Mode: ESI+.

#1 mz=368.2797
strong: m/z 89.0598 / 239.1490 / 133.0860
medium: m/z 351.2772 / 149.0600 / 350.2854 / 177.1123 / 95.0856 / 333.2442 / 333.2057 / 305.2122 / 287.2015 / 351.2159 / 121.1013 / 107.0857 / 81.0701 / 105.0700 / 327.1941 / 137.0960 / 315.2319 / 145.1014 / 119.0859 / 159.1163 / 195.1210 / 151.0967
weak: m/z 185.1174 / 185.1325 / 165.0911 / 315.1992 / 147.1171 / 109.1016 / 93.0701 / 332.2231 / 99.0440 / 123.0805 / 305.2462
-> Composition C21H38NO4+; not identified further. (p = 0.93). It comes off at 580 s.
Peak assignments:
  m/z 351.2772 C21H37NO3+•
  m/z 315.2319 C21H31O2+
  m/z 305.2122 C19H29O3+
  m/z 287.2015 C19H27O2+
  m/z 185.1325 C14H17+
  m/z 185.1174 C10H17O3+
  m/z 165.0911 C10H13O2+
  m/z 159.1163 C12H15+
  m/z 151.0967 C6H15O4+
  m/z 149.0600 C9H9O2+
  m/z 147.1171 C11H15+
  m/z 145.1014 C11H13+
  m/z 137.0960 C9H13O+
  m/z 123.0805 C8H11O+
  m/z 121.1013 C9H13+
  m/z 119.0859 C9H11+
  m/z 109.1016 C8H13+
  m/z 107.0857 C8H11+
  m/z 105.0700 C8H9+
  m/z 99.0440 C5H7O2+
  m/z 95.0856 C7H11+
  m/z 93.0701 C7H9+
  m/z 81.0701 C6H9+

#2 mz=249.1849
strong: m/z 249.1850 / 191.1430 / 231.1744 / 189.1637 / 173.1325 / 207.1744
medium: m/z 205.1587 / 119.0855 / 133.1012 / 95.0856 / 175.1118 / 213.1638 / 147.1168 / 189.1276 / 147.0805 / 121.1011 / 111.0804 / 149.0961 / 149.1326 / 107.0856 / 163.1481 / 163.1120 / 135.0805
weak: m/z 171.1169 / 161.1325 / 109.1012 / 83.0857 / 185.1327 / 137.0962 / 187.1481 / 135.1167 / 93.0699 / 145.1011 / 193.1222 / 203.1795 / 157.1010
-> Composition C16H25O2+; not identified further. (p = 1.00). It comes off at 584 s.
Peak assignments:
  m/z 249.1850 C16H25O2+ precursor
  m/z 231.1744 C16H23O+
  m/z 213.1638 C16H21+
  m/z 207.1744 C14H23O+
  m/z 205.1587 C14H21O+
  m/z 203.1795 C15H23+
  m/z 193.1222 C12H17O2+
  m/z 191.1430 C13H19O+
  m/z 189.1637 C14H21+
  m/z 189.1276 C13H17O+
  m/z 187.1481 C14H19+
  m/z 185.1327 C14H17+
  m/z 175.1118 C12H15O+
  m/z 173.1325 C13H17+
  m/z 171.1169 C13H15+
  m/z 163.1481 C12H19+
  m/z 163.1120 C11H15O+
  m/z 161.1325 C12H17+
  m/z 149.1326 C11H17+
  m/z 149.0961 C10H13O+
  m/z 147.1168 C11H15+
  m/z 147.0805 C10H11O+
  m/z 145.1011 C11H13+
  m/z 137.0962 C9H13O+
  m/z 135.1167 C10H15+
  m/z 135.0805 C9H11O+
  m/z 133.1012 C10H13+
  m/z 121.1011 C9H13+
  m/z 119.0855 C9H11+
  m/z 111.0804 C7H11O+
  m/z 109.1012 C8H13+
  m/z 107.0856 C8H11+
  m/z 95.0856 C7H11+
  m/z 93.0699 C7H9+
  m/z 83.0857 C6H11+

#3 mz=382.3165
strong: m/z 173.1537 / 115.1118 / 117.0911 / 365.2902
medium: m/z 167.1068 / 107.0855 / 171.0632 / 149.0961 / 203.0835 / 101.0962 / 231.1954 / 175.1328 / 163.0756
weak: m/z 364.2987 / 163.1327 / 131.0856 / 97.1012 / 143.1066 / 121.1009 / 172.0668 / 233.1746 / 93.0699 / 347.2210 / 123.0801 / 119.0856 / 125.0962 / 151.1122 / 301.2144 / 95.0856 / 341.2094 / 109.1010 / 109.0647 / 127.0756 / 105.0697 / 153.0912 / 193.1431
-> Ion C19H44NO6+, likely [M+NH4]+ of C19H40O6; structure open. Class: Organooxygen compounds. (p = 0.93). It comes off at 588 s.
Peak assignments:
  m/z 365.2902 C19H41O6+
  m/z 175.1328 C9H19O3+
  m/z 173.1537 C10H21O2+
  m/z 167.1068 C10H15O2+
  m/z 163.1327 C8H19O3+
  m/z 149.0961 C10H13O+
  m/z 143.1066 C8H15O2+
  m/z 131.0856 C10H11+
  m/z 121.1009 C9H13+
  m/z 117.0911 C6H13O2+
  m/z 115.1118 C7H15O+
  m/z 107.0855 C8H11+
  m/z 101.0962 C6H13O+
  m/z 97.1012 C7H13+
Structure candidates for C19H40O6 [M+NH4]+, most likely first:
  5,8,11,14-tetramethyl-4,7,10,13,16-pentaoxaicosan-2-ol, CCCCOCC(C)OCC(C)OCC(C)OCC(C)OCC(C)O 0.47
  CCCCOC(C)COC(C)COC(C)COC(C)COC(C)CO 0.11
  CC(C)COC(C)COC(C)COC(C)COC(C)COC(C)CO 0.09
  other 0.33

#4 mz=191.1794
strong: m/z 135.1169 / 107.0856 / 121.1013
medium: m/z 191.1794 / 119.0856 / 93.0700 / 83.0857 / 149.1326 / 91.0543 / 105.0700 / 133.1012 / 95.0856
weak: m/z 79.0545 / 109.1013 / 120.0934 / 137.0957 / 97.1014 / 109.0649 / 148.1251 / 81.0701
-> Composition C14H23+; not identified further. May be an in-source fragment. (p = 1.00). It comes off at 589 s.
Peak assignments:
  m/z 191.1794 C14H23+ precursor
  m/z 149.1326 C11H17+
  m/z 135.1169 C10H15+
  m/z 133.1012 C10H13+
  m/z 121.1013 C9H13+
  m/z 119.0856 C9H11+
  m/z 109.1013 C8H13+
  m/z 107.0856 C8H11+
  m/z 105.0700 C8H9+
  m/z 95.0856 C7H11+
  m/z 93.0700 C7H9+
  m/z 91.0543 C7H7+
  m/z 83.0857 C6H11+
  m/z 79.0545 C6H7+

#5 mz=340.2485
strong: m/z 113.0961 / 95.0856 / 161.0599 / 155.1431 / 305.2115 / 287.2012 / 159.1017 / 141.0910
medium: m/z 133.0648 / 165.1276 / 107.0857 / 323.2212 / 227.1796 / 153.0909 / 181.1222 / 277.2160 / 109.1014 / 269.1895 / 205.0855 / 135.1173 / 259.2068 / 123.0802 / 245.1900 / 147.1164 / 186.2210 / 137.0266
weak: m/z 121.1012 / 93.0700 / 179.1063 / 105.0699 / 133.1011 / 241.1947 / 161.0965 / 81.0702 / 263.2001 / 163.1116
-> Ion C19H34NO4+, likely [M+NH4]+ of C19H30O4; structure open. (p = 0.90). It comes off at 595 s.
Peak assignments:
  m/z 323.2212 C19H31O4+
  m/z 305.2115 C19H29O3+
  m/z 287.2012 C19H27O2+
  m/z 277.2160 C18H29O2+
  m/z 269.1895 C19H25O+
  m/z 259.2068 C18H27O+
  m/z 245.1900 C17H25O+
  m/z 241.1947 C18H25+
  m/z 227.1796 C17H23+
  m/z 186.2210 C12H28N+
  m/z 181.1222 C11H17O2+
  m/z 179.1063 C11H15O2+
  m/z 165.1276 C11H17O+
  m/z 161.0599 C10H9O2+
  m/z 159.1017 C8H15O3+
  m/z 155.1431 C10H19O+
  m/z 153.0909 C9H13O2+
  m/z 147.1164 C11H15+
  m/z 141.0910 C8H13O2+
  m/z 135.1173 C10H15+
  m/z 133.1011 C10H13+
  m/z 133.0648 C9H9O+
  m/z 123.0802 C8H11O+
  m/z 121.1012 C9H13+
  m/z 113.0961 C7H13O+
  m/z 109.1014 C8H13+
  m/z 107.0857 C8H11+
  m/z 105.0699 C8H9+
  m/z 95.0856 C7H11+
  m/z 93.0700 C7H9+

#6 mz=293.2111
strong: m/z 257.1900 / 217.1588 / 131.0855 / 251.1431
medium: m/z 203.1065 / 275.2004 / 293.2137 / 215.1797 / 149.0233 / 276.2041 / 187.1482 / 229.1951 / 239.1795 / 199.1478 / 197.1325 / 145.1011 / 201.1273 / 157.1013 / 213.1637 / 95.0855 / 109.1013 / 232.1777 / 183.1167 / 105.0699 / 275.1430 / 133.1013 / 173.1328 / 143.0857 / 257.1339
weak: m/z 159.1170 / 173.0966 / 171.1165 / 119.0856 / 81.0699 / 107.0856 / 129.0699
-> Composition C18H29O3+; not identified further. (p = 1.00). It comes off at 597 s.
Peak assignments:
  m/z 293.2137 C18H29O3+ precursor
  m/z 275.2004 C18H27O2+
  m/z 257.1900 C18H25O+
  m/z 239.1795 C18H23+
  m/z 229.1951 C17H25+
  m/z 217.1588 C15H21O+
  m/z 215.1797 C16H23+
  m/z 213.1637 C16H21+
  m/z 199.1478 C15H19+
  m/z 197.1325 C15H17+
  m/z 187.1482 C14H19+
  m/z 173.1328 C13H17+
  m/z 159.1170 C12H15+
  m/z 157.1013 C12H13+
  m/z 145.1011 C11H13+
  m/z 143.0857 C11H11+
  m/z 133.1013 C10H13+
  m/z 131.0855 C10H11+
  m/z 119.0856 C9H11+
  m/z 109.1013 C8H13+
  m/z 105.0699 C8H9+
  m/z 95.0855 C7H11+
  m/z 81.0699 C6H9+

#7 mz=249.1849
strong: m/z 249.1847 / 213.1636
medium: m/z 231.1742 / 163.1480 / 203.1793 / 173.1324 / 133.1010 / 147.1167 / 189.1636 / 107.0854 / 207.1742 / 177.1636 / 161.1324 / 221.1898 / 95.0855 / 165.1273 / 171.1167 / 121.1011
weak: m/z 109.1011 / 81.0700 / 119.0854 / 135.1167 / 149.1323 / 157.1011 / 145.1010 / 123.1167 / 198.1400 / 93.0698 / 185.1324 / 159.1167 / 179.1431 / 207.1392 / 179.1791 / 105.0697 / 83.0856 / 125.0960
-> Ion C16H25O2+, likely [M+H]+ of C16H24O2; structure open. (p = 0.77). It comes off at 599 s.
Peak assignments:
  m/z 249.1847 C16H25O2+ precursor
  m/z 231.1742 C16H23O+
  m/z 221.1898 C15H25O+
  m/z 213.1636 C16H21+
  m/z 207.1742 C14H23O+
  m/z 203.1793 C15H23+
  m/z 189.1636 C14H21+
  m/z 185.1324 C14H17+
  m/z 179.1431 C12H19O+
  m/z 177.1636 C13H21+
  m/z 173.1324 C13H17+
  m/z 171.1167 C13H15+
  m/z 165.1273 C11H17O+
  m/z 163.1480 C12H19+
  m/z 161.1324 C12H17+
  m/z 159.1167 C12H15+
  m/z 149.1323 C11H17+
  m/z 147.1167 C11H15+
  m/z 145.1010 C11H13+
  m/z 135.1167 C10H15+
  m/z 133.1010 C10H13+
  m/z 123.1167 C9H15+
  m/z 121.1011 C9H13+
  m/z 119.0854 C9H11+
  m/z 109.1011 C8H13+
  m/z 107.0854 C8H11+
  m/z 95.0855 C7H11+
  m/z 93.0698 C7H9+
  m/z 81.0700 C6H9+

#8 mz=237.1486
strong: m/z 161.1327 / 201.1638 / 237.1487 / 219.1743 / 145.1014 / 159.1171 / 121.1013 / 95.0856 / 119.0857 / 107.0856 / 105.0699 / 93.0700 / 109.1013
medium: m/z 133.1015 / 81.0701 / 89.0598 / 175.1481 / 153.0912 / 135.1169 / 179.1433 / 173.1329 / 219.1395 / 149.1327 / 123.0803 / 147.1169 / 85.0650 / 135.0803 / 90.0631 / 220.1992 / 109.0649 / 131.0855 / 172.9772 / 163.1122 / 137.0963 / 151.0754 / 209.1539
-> Composition C14H21O3+; not identified further. (p = 1.00). It comes off at 603 s.
Peak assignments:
  m/z 237.1487 C14H21O3+ precursor
  m/z 209.1539 C13H21O2+
  m/z 179.1433 C12H19O+
  m/z 175.1481 C13H19+
  m/z 173.1329 C13H17+
  m/z 163.1122 C11H15O+
  m/z 161.1327 C12H17+
  m/z 159.1171 C12H15+
  m/z 153.0912 C9H13O2+
  m/z 151.0754 C9H11O2+
  m/z 149.1327 C11H17+
  m/z 147.1169 C11H15+
  m/z 145.1014 C11H13+
  m/z 137.0963 C9H13O+
  m/z 135.1169 C10H15+
  m/z 135.0803 C9H11O+
  m/z 133.1015 C10H13+
  m/z 131.0855 C10H11+
  m/z 123.0803 C8H11O+
  m/z 121.1013 C9H13+
  m/z 119.0857 C9H11+
  m/z 109.1013 C8H13+
  m/z 109.0649 C7H9O+
  m/z 107.0856 C8H11+
  m/z 105.0699 C8H9+
  m/z 95.0856 C7H11+
  m/z 93.0700 C7H9+
  m/z 85.0650 C5H9O+
  m/z 81.0701 C6H9+

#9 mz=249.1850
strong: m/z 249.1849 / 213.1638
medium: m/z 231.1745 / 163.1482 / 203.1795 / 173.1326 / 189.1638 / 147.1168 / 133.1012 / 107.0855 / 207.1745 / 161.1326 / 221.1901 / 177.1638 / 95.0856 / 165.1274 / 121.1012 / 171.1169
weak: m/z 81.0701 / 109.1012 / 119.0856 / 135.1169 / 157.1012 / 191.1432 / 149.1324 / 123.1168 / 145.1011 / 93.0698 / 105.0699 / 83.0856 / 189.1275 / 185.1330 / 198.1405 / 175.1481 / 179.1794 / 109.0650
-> Composition C16H25O2+; not identified further. (p = 1.00). It comes off at 605 s.
Peak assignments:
  m/z 249.1849 C16H25O2+ precursor
  m/z 231.1745 C16H23O+
  m/z 221.1901 C15H25O+
  m/z 213.1638 C16H21+
  m/z 207.1745 C14H23O+
  m/z 203.1795 C15H23+
  m/z 191.1432 C13H19O+
  m/z 189.1638 C14H21+
  m/z 189.1275 C13H17O+
  m/z 185.1330 C14H17+
  m/z 179.1794 C13H23+
  m/z 177.1638 C13H21+
  m/z 175.1481 C13H19+
  m/z 173.1326 C13H17+
  m/z 171.1169 C13H15+
  m/z 165.1274 C11H17O+
  m/z 163.1482 C12H19+
  m/z 161.1326 C12H17+
  m/z 149.1324 C11H17+
  m/z 147.1168 C11H15+
  m/z 145.1011 C11H13+
  m/z 135.1169 C10H15+
  m/z 133.1012 C10H13+
  m/z 123.1168 C9H15+
  m/z 121.1012 C9H13+
  m/z 119.0856 C9H11+
  m/z 109.1012 C8H13+
  m/z 109.0650 C7H9O+
  m/z 107.0855 C8H11+
  m/z 105.0699 C8H9+
  m/z 95.0856 C7H11+
  m/z 93.0698 C7H9+
  m/z 83.0856 C6H11+
  m/z 81.0701 C6H9+

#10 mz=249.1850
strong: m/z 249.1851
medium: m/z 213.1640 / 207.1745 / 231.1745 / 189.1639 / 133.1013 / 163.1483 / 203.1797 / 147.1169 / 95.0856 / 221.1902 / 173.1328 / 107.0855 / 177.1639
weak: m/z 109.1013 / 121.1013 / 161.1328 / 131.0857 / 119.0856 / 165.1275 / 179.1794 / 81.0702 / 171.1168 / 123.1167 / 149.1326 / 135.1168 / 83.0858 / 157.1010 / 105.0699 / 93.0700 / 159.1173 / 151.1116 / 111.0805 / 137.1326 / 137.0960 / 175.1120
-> Composition C16H25O2+; not identified further. (p = 1.00). It comes off at 612 s.
Peak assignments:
  m/z 249.1851 C16H25O2+ precursor
  m/z 231.1745 C16H23O+
  m/z 221.1902 C15H25O+
  m/z 213.1640 C16H21+
  m/z 207.1745 C14H23O+
  m/z 203.1797 C15H23+
  m/z 189.1639 C14H21+
  m/z 179.1794 C13H23+
  m/z 177.1639 C13H21+
  m/z 175.1120 C12H15O+
  m/z 173.1328 C13H17+
  m/z 171.1168 C13H15+
  m/z 165.1275 C11H17O+
  m/z 163.1483 C12H19+
  m/z 161.1328 C12H17+
  m/z 159.1173 C12H15+
  m/z 151.1116 C10H15O+
  m/z 149.1326 C11H17+
  m/z 147.1169 C11H15+
  m/z 137.1326 C10H17+
  m/z 137.0960 C9H13O+
  m/z 135.1168 C10H15+
  m/z 133.1013 C10H13+
  m/z 131.0857 C10H11+
  m/z 123.1167 C9H15+
  m/z 121.1013 C9H13+
  m/z 119.0856 C9H11+
  m/z 111.0805 C7H11O+
  m/z 109.1013 C8H13+
  m/z 107.0855 C8H11+
  m/z 105.0699 C8H9+
  m/z 95.0856 C7H11+
  m/z 93.0700 C7H9+
  m/z 83.0858 C6H11+
  m/z 81.0702 C6H9+

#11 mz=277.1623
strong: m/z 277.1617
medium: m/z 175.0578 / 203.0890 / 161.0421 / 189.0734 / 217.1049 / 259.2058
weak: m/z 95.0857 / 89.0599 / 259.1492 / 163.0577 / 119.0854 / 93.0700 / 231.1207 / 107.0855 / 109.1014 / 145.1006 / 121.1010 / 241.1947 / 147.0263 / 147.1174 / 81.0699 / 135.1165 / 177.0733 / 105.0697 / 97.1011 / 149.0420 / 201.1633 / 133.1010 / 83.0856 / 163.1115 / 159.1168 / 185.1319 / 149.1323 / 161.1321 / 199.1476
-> Composition C17H25OS+; not identified further. (p = 0.91). It comes off at 618 s.
Peak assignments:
  m/z 277.1617 C17H25OS+ precursor
  m/z 231.1207 C15H19S+
  m/z 217.1049 C14H17S+
  m/z 203.0890 C13H15S+
  m/z 201.1633 C15H21+
  m/z 199.1476 C15H19+
  m/z 189.0734 C12H13S+
  m/z 185.1319 C14H17+
  m/z 177.0733 C11H13S+
  m/z 175.0578 C11H11S+
  m/z 163.1115 C11H15O+
  m/z 163.0577 C10H11S+
  m/z 161.1321 C12H17+
  m/z 161.0421 C10H9S+
  m/z 159.1168 C12H15+
  m/z 149.1323 C11H17+
  m/z 149.0420 C9H9S+
  m/z 147.1174 C11H15+
  m/z 147.0263 C9H7S+
  m/z 145.1006 C11H13+
  m/z 135.1165 C10H15+
  m/z 133.1010 C10H13+
  m/z 121.1010 C9H13+
  m/z 119.0854 C9H11+
  m/z 109.1014 C8H13+
  m/z 107.0855 C8H11+
  m/z 105.0697 C8H9+
  m/z 97.1011 C7H13+
  m/z 95.0857 C7H11+
  m/z 93.0700 C7H9+
  m/z 83.0856 C6H11+
  m/z 81.0699 C6H9+

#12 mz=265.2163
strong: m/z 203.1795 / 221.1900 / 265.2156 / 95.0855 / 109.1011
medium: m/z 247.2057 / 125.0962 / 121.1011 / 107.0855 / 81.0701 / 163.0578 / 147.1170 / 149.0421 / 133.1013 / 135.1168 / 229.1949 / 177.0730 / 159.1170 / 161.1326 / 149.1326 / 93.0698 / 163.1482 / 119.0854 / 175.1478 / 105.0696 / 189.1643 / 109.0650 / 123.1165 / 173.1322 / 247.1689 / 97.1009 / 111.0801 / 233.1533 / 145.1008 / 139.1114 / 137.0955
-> Composition C17H29O2+; not identified further. (p = 1.00). It comes off at 619 s.
Peak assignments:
  m/z 265.2156 C17H29O2+ precursor
  m/z 247.2057 C17H27O+
  m/z 229.1949 C17H25+
  m/z 221.1900 C15H25O+
  m/z 203.1795 C15H23+
  m/z 189.1643 C14H21+
  m/z 175.1478 C13H19+
  m/z 163.1482 C12H19+
  m/z 161.1326 C12H17+
  m/z 149.1326 C11H17+
  m/z 147.1170 C11H15+
  m/z 145.1008 C11H13+
  m/z 139.1114 C9H15O+
  m/z 137.0955 C9H13O+
  m/z 135.1168 C10H15+
  m/z 133.1013 C10H13+
  m/z 125.0962 C8H13O+
  m/z 123.1165 C9H15+
  m/z 121.1011 C9H13+
  m/z 119.0854 C9H11+
  m/z 111.0801 C7H11O+
  m/z 109.1011 C8H13+
  m/z 109.0650 C7H9O+
  m/z 107.0855 C8H11+
  m/z 105.0696 C8H9+
  m/z 97.1009 C7H13+
  m/z 95.0855 C7H11+
  m/z 93.0698 C7H9+
  m/z 81.0701 C6H9+

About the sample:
Source given for the study: environmental samples
Mass spectrometer: Q Exactive
Setting: coral reef
Material: reef water dissolved organic matter
Data set: Moorea2021 Diel PearlJam Recharge
